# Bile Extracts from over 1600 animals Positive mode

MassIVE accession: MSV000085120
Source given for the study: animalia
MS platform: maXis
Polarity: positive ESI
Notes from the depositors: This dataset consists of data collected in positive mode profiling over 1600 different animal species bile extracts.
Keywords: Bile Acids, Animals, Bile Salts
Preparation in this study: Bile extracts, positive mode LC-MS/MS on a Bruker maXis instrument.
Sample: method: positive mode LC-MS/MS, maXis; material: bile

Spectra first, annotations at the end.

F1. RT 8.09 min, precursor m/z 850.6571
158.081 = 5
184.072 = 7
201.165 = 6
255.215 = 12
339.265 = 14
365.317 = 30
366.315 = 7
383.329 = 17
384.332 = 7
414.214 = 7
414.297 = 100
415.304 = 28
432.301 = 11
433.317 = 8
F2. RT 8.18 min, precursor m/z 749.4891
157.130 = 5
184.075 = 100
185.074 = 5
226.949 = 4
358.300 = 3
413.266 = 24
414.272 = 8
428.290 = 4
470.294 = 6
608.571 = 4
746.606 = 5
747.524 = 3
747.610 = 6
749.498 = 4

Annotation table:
F1 (850.6571): No confident match or formula.
F2 (749.4891): Not annotated.
